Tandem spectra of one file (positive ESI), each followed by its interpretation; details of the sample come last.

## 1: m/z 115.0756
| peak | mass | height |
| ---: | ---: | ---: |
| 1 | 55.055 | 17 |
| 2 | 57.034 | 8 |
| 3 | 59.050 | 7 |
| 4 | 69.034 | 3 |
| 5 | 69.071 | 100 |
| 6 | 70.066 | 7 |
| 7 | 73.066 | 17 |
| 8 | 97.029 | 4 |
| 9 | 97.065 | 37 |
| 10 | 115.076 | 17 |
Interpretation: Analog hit: Mevalolactone | CC1(O)CCOC(=O)C1 | [M+H]+ | delta -15.9949 | -O. Ion C6H11O2+, neutral C6H10O2. Reads as one oxygen fewer (a deoxy form). The link is tentative. Observed at 9.7 min.
Peak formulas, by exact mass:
  55.055 = C4H7+ (loss of C2H4O2)
  59.050 = C3H7O+ (loss of C3H4O)
  69.034 = C4H5O+ (loss of C2H6O)
  69.071 = C5H9+ (loss of CH2O2)
  73.066 = C4H9O+ (loss of C2H2O)
  97.065 = C6H9O+ (loss of H2O)
  115.076 = C6H11O2+ (precursor)

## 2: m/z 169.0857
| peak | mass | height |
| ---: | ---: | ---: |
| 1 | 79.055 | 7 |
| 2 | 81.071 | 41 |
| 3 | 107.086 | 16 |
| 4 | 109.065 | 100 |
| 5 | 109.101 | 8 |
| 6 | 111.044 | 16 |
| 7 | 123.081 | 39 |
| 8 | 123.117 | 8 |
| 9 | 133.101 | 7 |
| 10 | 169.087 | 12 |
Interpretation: Likely formula C9H12O3 ([M+H]+, ion C9H13O3+). Confidence 0.92. Observed at 9.8 min.
Chance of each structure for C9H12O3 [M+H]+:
  3-methyl-2-(3-oxobutyl)-2H-furan-5-one, CC(=O)CCC1OC(=O)C=C1C (0.22)
  3,5-dimethyl-5-(2-oxopropyl)furan-2-one, CC(=O)CC1(C)C=C(C)C(=O)O1 (0.10)
  CC(=O)CCC1=C(C)COC1=O (in silico) (0.05)
  other (0.63)
Peak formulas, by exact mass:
  79.055 = C6H7+ (loss of C3H6O3)
  81.071 = C6H9+ (loss of C3H4O3)
  107.086 = C8H11+ (loss of CH2O3)
  109.065 = C7H9O+ (loss of C2H4O2)
  111.044 = C6H7O2+ (loss of C3H6O)
  123.081 = C8H11O+ (loss of CH2O2)
  169.087 = C9H13O3+ (precursor)

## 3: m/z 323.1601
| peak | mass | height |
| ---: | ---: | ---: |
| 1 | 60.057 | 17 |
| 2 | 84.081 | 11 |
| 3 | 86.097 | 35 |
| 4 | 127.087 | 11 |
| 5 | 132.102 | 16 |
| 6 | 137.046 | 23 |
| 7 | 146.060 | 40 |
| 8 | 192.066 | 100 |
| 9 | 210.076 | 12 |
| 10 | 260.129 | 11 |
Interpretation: Likely formula C16H22N2O5 ([M+H]+, ion C16H23N2O5+). Confidence 0.77. Observed at 9.8 min.
Peak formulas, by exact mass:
  84.081 = C5H10N+
  86.097 = C5H12N+
  127.087 = C6H11N2O+ (loss of C10H12O4)
  132.102 = C6H14NO2+ (loss of C10H9NO3)
  146.060 = C9H8NO+ (loss of C7H15NO4)
  192.066 = C10H10NO3+ (loss of C6H13NO2)
  210.076 = C10H12NO4+ (loss of C6H11NO)
  260.129 = C15H18NO3+ (loss of CH5NO2)

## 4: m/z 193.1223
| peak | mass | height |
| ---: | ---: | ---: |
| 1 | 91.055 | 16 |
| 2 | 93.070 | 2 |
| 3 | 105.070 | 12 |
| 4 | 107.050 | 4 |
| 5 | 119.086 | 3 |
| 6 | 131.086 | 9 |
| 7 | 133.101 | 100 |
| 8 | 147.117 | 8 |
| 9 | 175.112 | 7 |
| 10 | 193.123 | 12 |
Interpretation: The ion is C12H17O2+. Confidence 1.00. Observed at 9.9 min.
Peak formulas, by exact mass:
  91.055 = C7H7+ (loss of C5H10O2)
  105.070 = C8H9+ (loss of C4H8O2)
  107.050 = C7H7O+ (loss of C5H10O)
  131.086 = C10H11+ (loss of C2H6O2)
  133.101 = C10H13+ (loss of C2H4O2)
  147.117 = C11H15+ (loss of CH2O2)
  175.112 = C12H15O+ (loss of H2O)
  193.123 = C12H17O2+ (precursor)

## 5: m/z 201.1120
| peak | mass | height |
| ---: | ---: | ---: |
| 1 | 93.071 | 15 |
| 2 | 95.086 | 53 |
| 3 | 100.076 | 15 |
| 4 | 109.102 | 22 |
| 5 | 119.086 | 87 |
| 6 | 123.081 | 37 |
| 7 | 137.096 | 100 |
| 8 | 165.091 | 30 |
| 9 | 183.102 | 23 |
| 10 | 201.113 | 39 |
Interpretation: Formula only (level 4): ion C10H17O4+; adduct uncertain. Observed at 9.9 min.
Peak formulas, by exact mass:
  93.071 = C7H9+ (loss of C3H8O4)
  95.086 = C7H11+ (loss of C3H6O4)
  109.102 = C8H13+ (loss of C2H4O4)
  119.086 = C9H11+ (loss of CH6O4)
  123.081 = C8H11O+ (loss of C2H6O3)
  137.096 = C9H13O+ (loss of CH2O2 + H2O)
  165.091 = C10H13O2+ (loss of 2 H2O)
  183.102 = C10H15O3+ (loss of H2O)
  201.113 = C10H17O4+ (precursor)

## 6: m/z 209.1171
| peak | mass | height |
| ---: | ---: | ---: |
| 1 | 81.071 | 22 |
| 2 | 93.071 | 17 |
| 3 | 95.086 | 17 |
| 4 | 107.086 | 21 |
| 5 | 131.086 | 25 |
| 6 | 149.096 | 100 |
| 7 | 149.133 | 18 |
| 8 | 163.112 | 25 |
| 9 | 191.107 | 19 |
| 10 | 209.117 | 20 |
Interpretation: The ion is C12H17O3+. Confidence 1.00. Observed at 9.9 min.
Peak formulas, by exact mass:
  81.071 = C6H9+ (loss of C6H8O3)
  93.071 = C7H9+ (loss of C5H8O3)
  95.086 = C7H11+ (loss of C5H6O3)
  107.086 = C8H11+ (loss of C4H6O3)
  131.086 = C10H11+ (loss of C2H6O3)
  149.096 = C10H13O+ (loss of C2H4O2)
  163.112 = C11H15O+ (loss of CH2O2)
  191.107 = C12H15O2+ (loss of H2O)
  209.117 = C12H17O3+ (precursor)

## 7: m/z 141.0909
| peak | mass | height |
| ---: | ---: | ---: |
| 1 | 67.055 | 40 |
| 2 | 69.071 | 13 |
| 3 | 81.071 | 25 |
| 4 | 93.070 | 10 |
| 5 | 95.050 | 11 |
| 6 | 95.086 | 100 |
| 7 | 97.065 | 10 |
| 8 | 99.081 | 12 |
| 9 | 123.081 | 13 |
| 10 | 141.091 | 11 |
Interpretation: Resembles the [M+H]+ spectrum of FA 9:2 (m/z 155.1067); the precursor differs by -CH2. That gives C8H12O2 ([M+H]+). Likely change: one CH2 fewer (demethylated form or lower homolog). Treat the relationship as a lead only. Observed at 9.9 min.
Peak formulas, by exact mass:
  67.055 = C5H7+ (loss of C3H6O2)
  69.071 = C5H9+ (loss of C3H4O2)
  81.071 = C6H9+ (loss of C2H4O2)
  93.070 = C7H9+ (loss of CH4O2)
  95.050 = C6H7O+ (loss of C2H6O)
  95.086 = C7H11+ (loss of CH2O2)
  97.065 = C6H9O+ (loss of C2H4O)
  99.081 = C6H11O+ (loss of C2H2O)
  123.081 = C8H11O+ (loss of H2O)
  141.091 = C8H13O2+ (precursor)

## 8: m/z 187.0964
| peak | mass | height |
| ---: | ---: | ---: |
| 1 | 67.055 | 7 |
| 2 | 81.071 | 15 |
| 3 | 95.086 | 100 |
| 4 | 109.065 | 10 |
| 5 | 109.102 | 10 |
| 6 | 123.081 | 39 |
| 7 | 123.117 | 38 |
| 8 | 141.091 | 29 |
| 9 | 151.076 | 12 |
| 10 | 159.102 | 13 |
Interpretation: Likely formula C9H14O4 ([M+H]+, ion C9H15O4+). Confidence 0.83. Observed at 9.9 min.
Peak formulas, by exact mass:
  67.055 = C5H7+ (loss of C4H8O4)
  81.071 = C6H9+ (loss of C3H6O4)
  95.086 = C7H11+ (loss of C2H4O4)
  109.065 = C7H9O+ (loss of C2H6O3)
  109.102 = C8H13+ (loss of CH2O4)
  123.081 = C8H11O+ (loss of CH2O2 + H2O)
  141.091 = C8H13O2+ (loss of CH2O2)
  151.076 = C9H11O2+ (loss of 2 H2O)
  159.102 = C8H15O3+ (loss of CO)

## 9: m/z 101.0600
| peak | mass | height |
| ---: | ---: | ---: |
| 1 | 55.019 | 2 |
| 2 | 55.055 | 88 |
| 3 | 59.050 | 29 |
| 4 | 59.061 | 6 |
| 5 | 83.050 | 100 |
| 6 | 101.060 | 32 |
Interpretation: The ion is C5H9O2+. Likely class: Lactones. Confidence 1.00. Observed at 9.9 min.
Peak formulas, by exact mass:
  55.055 = C4H7+ (loss of CH2O2)
  59.050 = C3H7O+ (loss of C2H2O)
  83.050 = C5H7O+ (loss of H2O)
  101.060 = C5H9O2+ (precursor)

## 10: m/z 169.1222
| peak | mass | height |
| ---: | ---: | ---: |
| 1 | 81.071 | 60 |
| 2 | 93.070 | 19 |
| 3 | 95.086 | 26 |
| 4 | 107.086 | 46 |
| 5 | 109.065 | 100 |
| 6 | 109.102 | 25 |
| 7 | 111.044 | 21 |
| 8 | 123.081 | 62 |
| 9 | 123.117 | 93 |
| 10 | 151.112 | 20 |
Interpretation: The ion is C10H17O2+. Confidence 1.00. Observed at 9.9 min.
Peak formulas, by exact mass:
  81.071 = C6H9+ (loss of C4H8O2)
  93.070 = C7H9+ (loss of C3H8O2)
  95.086 = C7H11+ (loss of C3H6O2)
  107.086 = C8H11+ (loss of C2H6O2)
  109.065 = C7H9O+ (loss of C3H8O)
  109.102 = C8H13+ (loss of C2H4O2)
  111.044 = C6H7O2+ (loss of C4H10)
  123.081 = C8H11O+ (loss of C2H6O)
  123.117 = C9H15+ (loss of CH2O2)
  151.112 = C10H15O+ (loss of H2O)

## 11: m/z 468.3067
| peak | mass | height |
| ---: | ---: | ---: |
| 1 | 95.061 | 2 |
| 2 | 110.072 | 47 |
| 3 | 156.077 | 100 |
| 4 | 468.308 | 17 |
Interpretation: The ion is C24H42N3O6+. Likely class: Carboxylic acids and derivatives. Confidence 1.00. Observed at 9.9 min.
Peak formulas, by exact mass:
  110.072 = C5H8N3+
  156.077 = C6H10N3O2+
  468.308 = C24H42N3O6+ (precursor)

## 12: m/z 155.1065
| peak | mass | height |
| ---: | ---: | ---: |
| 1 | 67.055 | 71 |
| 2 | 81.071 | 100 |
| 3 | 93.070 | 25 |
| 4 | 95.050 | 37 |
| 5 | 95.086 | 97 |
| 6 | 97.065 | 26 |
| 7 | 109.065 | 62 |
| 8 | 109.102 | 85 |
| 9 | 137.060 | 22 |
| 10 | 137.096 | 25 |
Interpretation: The ion is C9H15O2+. Confidence 1.00. Observed at 9.9 min.
Peak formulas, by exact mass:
  67.055 = C5H7+ (loss of C4H8O2)
  81.071 = C6H9+ (loss of C3H6O2)
  93.070 = C7H9+ (loss of C2H6O2)
  95.050 = C6H7O+ (loss of C3H8O)
  95.086 = C7H11+ (loss of C2H4O2)
  97.065 = C6H9O+ (loss of C3H6O)
  109.065 = C7H9O+ (loss of C2H6O)
  109.102 = C8H13+ (loss of CH2O2)
  137.096 = C9H13O+ (loss of H2O)

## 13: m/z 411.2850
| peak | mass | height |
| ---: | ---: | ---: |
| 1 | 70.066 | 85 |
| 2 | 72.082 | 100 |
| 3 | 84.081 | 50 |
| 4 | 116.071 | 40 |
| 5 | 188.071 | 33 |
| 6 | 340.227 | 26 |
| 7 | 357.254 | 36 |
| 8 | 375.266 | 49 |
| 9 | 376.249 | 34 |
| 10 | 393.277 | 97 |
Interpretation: Likely formula C22H38N2O5 ([M+H]+, ion C22H39N2O5+). Confidence 0.80. Observed at 9.9 min.
Peak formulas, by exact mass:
  70.066 = C4H8N+
  72.082 = C4H10N+
  84.081 = C5H10N+
  116.071 = C5H10NO2+
  188.071 = C11H10NO2+
  340.227 = C22H30NO2+ (loss of H9NO3)
  357.254 = C22H33N2O2+ (loss of 3 H2O)
  375.266 = C22H35N2O3+ (loss of 2 H2O)
  376.249 = C22H34NO4+ (loss of H2O + NH3)
  393.277 = C22H37N2O4+ (loss of H2O)

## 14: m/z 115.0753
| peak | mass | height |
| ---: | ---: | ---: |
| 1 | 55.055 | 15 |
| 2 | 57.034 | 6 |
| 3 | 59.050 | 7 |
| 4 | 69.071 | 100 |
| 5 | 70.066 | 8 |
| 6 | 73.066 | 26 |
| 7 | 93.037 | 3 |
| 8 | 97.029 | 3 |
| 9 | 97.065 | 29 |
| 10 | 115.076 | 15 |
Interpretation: The ion is C6H11O2+. Likely class: Lactones. Confidence 1.00. Observed at 10.0 min.
Peak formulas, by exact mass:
  55.055 = C4H7+ (loss of C2H4O2)
  57.034 = C3H5O+ (loss of C3H6O)
  59.050 = C3H7O+ (loss of C3H4O)
  69.071 = C5H9+ (loss of CH2O2)
  73.066 = C4H9O+ (loss of C2H2O)
  97.065 = C6H9O+ (loss of H2O)
  115.076 = C6H11O2+ (precursor)

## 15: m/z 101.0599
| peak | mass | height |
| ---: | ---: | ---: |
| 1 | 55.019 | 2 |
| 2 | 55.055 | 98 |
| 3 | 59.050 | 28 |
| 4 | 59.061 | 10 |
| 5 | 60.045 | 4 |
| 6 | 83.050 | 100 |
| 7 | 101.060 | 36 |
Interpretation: Likely formula C5H8O2 ([M+H]+, ion C5H9O2+). Likely class: Lactones. Confidence 1.00. Observed at 10.2 min.
Chance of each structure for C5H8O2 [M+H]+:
  Gamma-Valerolactone, CC1CCC(=O)O1 (0.27)
  4-ethyloxetan-2-one, CCC1CC(=O)O1 (0.04)
  5-valerolactone, O=C1CCCCO1 (0.04)
  pent-2-enoic acid, CCC=CC(=O)O (0.04)
  other (0.61)
Peak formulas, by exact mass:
  55.055 = C4H7+ (loss of CH2O2)
  59.050 = C3H7O+ (loss of C2H2O)
  83.050 = C5H7O+ (loss of H2O)
  101.060 = C5H9O2+ (precursor)

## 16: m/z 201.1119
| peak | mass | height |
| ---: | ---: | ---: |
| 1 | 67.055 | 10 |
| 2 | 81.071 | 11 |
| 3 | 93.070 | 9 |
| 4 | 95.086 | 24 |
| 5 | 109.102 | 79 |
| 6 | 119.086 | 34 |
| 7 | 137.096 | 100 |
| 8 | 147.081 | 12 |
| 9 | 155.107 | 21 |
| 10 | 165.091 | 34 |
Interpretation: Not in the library, but it fragments like Azelaic acid (O=C(O)CCCCCCCC(=O)O) offset by +12.0000 = +C. So [M+H]+ of C10H16O4. The link is tentative. Observed at 10.2 min.
Peak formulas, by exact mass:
  67.055 = C5H7+ (loss of C5H10O4)
  81.071 = C6H9+ (loss of C4H8O4)
  93.070 = C7H9+ (loss of C3H8O4)
  95.086 = C7H11+ (loss of C3H6O4)
  109.102 = C8H13+ (loss of C2H4O4)
  119.086 = C9H11+ (loss of CH6O4)
  137.096 = C9H13O+ (loss of CH2O2 + H2O)
  147.081 = C10H11O+ (loss of 3 H2O)
  155.107 = C9H15O2+ (loss of CH2O2)
  165.091 = C10H13O2+ (loss of 2 H2O)

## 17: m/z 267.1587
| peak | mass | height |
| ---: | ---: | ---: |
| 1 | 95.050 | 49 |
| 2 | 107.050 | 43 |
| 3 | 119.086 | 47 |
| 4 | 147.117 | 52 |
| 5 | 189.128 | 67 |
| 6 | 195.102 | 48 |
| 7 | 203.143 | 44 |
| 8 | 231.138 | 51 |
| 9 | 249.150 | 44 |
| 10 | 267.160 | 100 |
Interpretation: The ion is C15H23O4+. Confidence 1.00. Observed at 10.2 min.
Peak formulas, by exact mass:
  95.050 = C6H7O+ (loss of C9H16O3)
  107.050 = C7H7O+ (loss of C8H16O3)
  119.086 = C9H11+ (loss of C6H12O4)
  147.117 = C11H15+ (loss of C4H8O4)
  189.128 = C13H17O+ (loss of C2H6O3)
  195.102 = C11H15O3+ (loss of C4H8O)
  203.143 = C14H19O+ (loss of CH2O2 + H2O)
  231.138 = C15H19O2+ (loss of 2 H2O)
  249.150 = C15H21O3+ (loss of H2O)
  267.160 = C15H23O4+ (precursor)

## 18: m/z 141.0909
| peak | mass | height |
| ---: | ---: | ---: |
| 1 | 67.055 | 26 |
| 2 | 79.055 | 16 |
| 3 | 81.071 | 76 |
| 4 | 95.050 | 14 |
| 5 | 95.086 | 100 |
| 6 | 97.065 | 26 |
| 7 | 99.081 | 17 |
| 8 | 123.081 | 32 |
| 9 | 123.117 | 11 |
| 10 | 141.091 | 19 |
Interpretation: The ion is C8H13O2+. Confidence 1.00. Observed at 10.2 min.
Peak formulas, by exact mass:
  67.055 = C5H7+ (loss of C3H6O2)
  79.055 = C6H7+ (loss of C2H6O2)
  81.071 = C6H9+ (loss of C2H4O2)
  95.050 = C6H7O+ (loss of C2H6O)
  95.086 = C7H11+ (loss of CH2O2)
  97.065 = C6H9O+ (loss of C2H4O)
  99.081 = C6H11O+ (loss of C2H2O)
  123.081 = C8H11O+ (loss of H2O)
  141.091 = C8H13O2+ (precursor)

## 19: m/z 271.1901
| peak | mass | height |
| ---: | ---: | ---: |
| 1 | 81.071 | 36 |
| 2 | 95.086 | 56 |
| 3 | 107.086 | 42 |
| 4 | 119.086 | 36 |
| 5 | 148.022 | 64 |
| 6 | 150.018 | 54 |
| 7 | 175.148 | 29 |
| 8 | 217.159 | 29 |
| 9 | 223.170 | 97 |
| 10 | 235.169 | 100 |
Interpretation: Likely formula C15H26O4 ([M+H]+, ion C15H27O4+). Confidence 0.93. Observed at 10.2 min.
Peak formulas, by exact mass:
  81.071 = C6H9+ (loss of C9H18O4)
  95.086 = C7H11+ (loss of C8H16O4)
  107.086 = C8H11+ (loss of C7H16O4)
  119.086 = C9H11+ (loss of C6H16O4)
  175.148 = C13H19+ (loss of C2H8O4)
  217.159 = C15H21O+ (loss of 3 H2O)
  223.170 = C14H23O2+ (loss of CH4O2)
  235.169 = C15H23O2+ (loss of 2 H2O)

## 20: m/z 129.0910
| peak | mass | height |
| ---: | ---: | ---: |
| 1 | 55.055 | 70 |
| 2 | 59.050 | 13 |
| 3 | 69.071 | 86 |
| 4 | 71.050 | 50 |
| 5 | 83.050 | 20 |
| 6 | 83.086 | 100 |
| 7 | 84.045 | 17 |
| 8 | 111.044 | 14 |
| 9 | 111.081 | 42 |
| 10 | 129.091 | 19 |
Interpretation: Likely formula C7H12O2 ([M+H]+, ion C7H13O2+). Confidence 0.91. Observed at 10.2 min.
Peak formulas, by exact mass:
  55.055 = C4H7+ (loss of C3H6O2)
  59.050 = C3H7O+ (loss of C4H6O)
  69.071 = C5H9+ (loss of C2H4O2)
  71.050 = C4H7O+ (loss of C3H6O)
  83.050 = C5H7O+ (loss of C2H6O)
  83.086 = C6H11+ (loss of CH2O2)
  111.081 = C7H11O+ (loss of H2O)
  129.091 = C7H13O2+ (precursor)

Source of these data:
Source: Mus musculus
Instrument: Q-Exactive
Preparation in this study: Fecal samples; nanoLC (EASY nLC-1000) with C18 pre-column and 15 cm self-packed column, 0.1% formic acid/80% acetonitrile gradient; Q-Exactive, data-dependent Top 10, HCD NCE 30.
Study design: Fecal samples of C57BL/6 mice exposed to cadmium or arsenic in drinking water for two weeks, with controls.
Sample metadata: time: 2 weeks exposure; method: nanoLC Q-Exactive positive DDA; medium: drinking water; material: feces; strain: C57BL/6
Dataset: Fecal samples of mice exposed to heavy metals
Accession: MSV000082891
